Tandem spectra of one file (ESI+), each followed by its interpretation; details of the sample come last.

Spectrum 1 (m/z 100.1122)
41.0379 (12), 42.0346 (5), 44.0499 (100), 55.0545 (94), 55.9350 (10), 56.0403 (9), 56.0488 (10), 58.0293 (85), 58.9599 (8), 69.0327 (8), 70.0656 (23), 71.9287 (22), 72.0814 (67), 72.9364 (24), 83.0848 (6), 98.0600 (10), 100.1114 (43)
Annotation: Likely formula C6H13N ([M+H]+, ion C6H14N+). (p = 0.97).
Structure candidates for C6H13N [M+H]+, most likely first: 13% CC1CCCCN1; 6% Cyclohexylamine, NC1CCCCC1; 3% 2,5-dimethylpyrrolidine, CC1CCC(C)N1; 78% other
Peak assignments: 41.0379 = C3H5+ loss of C3H9N; 42.0346 = C2H4N+ loss of C4H10; 44.0499 = C2H6N+ loss of C4H8; 55.0545 = C4H7+ loss of C2H7N; 56.0488 = C3H6N+ loss of C3H8; 70.0656 = C4H8N+ loss of C2H6; 72.0814 = C4H10N+ loss of C2H4; 83.0848 = C6H11+ loss of NH3; 100.1114 = C6H14N+ precursor

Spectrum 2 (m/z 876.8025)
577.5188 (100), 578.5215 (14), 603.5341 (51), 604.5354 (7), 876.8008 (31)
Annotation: triacylglycerol; TG 52:2; C55H102O6; [M+NH4]+.
Peak assignments: 577.5188 = C37H69O4+; 603.5341 = C39H71O4+; 876.8008 = C55H106NO6+ precursor

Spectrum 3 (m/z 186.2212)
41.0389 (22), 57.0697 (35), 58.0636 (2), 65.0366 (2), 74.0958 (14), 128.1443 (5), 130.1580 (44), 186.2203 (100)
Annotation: The ion is C12H28N+. (p = 1.00).
Peak assignments: 41.0389 = C3H5+ loss of C9H23N; 57.0697 = C4H9+ loss of C8H19N; 74.0958 = C4H12N+ loss of C8H16; 130.1580 = C8H20N+ loss of C4H8; 186.2203 = C12H28N+ precursor

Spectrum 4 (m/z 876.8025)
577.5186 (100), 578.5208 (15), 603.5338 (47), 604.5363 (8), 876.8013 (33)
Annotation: triacylglycerol; TG 52:2; C55H102O6; [M+NH4]+.
Peak assignments: 577.5186 = C37H69O4+; 603.5338 = C39H71O4+; 876.8013 = C55H106NO6+ precursor

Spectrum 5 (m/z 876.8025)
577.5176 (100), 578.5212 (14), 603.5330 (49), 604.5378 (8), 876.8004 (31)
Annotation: [M+NH4]+ of TG 52:2, C55H102O6 (rule-based lipid annotation).
Peak assignments: 577.5176 = C37H69O4+; 603.5330 = C39H71O4+; 876.8004 = C55H106NO6+ precursor

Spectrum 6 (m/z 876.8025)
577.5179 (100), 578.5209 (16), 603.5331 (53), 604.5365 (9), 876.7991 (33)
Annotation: Lipid: TG 52:2 (C55H102O6, [M+NH4]+). Sum composition; the individual chains are not resolved.
Peak assignments: 577.5179 = C37H69O4+; 603.5331 = C39H71O4+; 876.7991 = C55H106NO6+ precursor

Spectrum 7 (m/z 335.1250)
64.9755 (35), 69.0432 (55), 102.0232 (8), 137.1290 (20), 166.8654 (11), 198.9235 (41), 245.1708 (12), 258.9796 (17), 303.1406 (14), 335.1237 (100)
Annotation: No annotation.

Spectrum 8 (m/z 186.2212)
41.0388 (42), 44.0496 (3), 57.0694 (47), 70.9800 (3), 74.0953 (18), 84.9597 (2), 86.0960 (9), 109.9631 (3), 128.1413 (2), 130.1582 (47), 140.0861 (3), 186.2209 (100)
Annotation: The ion is C12H28N+. (p = 1.00).
Peak assignments: 41.0388 = C3H5+ loss of C9H23N; 44.0496 = C2H6N+ loss of C10H22; 57.0694 = C4H9+ loss of C8H19N; 74.0953 = C4H12N+ loss of C8H16; 86.0960 = C5H12N+ loss of C7H16; 130.1582 = C8H20N+ loss of C4H8; 186.2209 = C12H28N+ precursor

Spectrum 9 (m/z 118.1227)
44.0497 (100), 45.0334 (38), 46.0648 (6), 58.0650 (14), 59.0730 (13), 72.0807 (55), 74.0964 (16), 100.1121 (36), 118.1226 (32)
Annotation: C6H15NO, seen as [M+H]+. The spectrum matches N,N-Diethylethanolamine, CCN(CC)CCO (MSI level 2).
Peak assignments: 44.0497 = C2H6N+ loss of C4H10O; 45.0334 = C2H5O+ loss of C4H11N; 46.0648 = C2H8N+ loss of C4H8O; 58.0650 = C3H8N+ loss of C3H8O; 72.0807 = C4H10N+ loss of C2H6O; 74.0964 = C4H12N+ loss of C2H4O; 100.1121 = C6H14N+ loss of H2O; 118.1226 = C6H16NO+ precursor

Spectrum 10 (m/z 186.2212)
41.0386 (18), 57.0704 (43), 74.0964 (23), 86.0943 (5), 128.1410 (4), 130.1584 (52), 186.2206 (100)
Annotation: The ion is C12H28N+. (p = 1.00).
Peak assignments: 41.0386 = C3H5+ loss of C9H23N; 57.0704 = C4H9+ loss of C8H19N; 74.0964 = C4H12N+ loss of C8H16; 130.1584 = C8H20N+ loss of C4H8; 186.2206 = C12H28N+ precursor

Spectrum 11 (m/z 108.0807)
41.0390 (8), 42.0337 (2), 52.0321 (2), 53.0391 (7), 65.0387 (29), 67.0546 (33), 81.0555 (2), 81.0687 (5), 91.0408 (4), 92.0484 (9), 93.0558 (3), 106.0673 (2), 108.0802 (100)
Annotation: Formula C7H9N, ion [M+H]+. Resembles 2,6-Dimethylpyridine (n1c(C)cccc1C) but not peak for peak; possibly an isomer.
Peak assignments: 41.0390 = C3H5+ loss of C4H5N; 42.0337 = C2H4N+ loss of C5H6; 65.0387 = C5H5+ loss of C2H5N; 67.0546 = C5H7+ loss of C2H3N; 92.0484 = C6H6N+ loss of CH4; 108.0802 = C7H10N+ precursor

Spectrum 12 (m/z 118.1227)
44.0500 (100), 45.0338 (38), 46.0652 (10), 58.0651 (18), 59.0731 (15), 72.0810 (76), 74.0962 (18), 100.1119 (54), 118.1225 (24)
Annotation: Neutral formula C6H15NO ([M+H]+); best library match N,N-Diethylethanolamine, SMILES CCN(CC)CCO.
Peak assignments: 44.0500 = C2H6N+ loss of C4H10O; 45.0338 = C2H5O+ loss of C4H11N; 46.0652 = C2H8N+ loss of C4H8O; 58.0651 = C3H8N+ loss of C3H8O; 72.0810 = C4H10N+ loss of C2H6O; 74.0962 = C4H12N+ loss of C2H4O; 100.1119 = C6H14N+ loss of H2O; 118.1225 = C6H16NO+ precursor

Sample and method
Organism: Homo sapiens
Instrument: 6545 Q-TOF LC/MS
Study: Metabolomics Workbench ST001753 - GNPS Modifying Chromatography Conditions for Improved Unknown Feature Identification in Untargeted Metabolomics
Keywords: GNPS
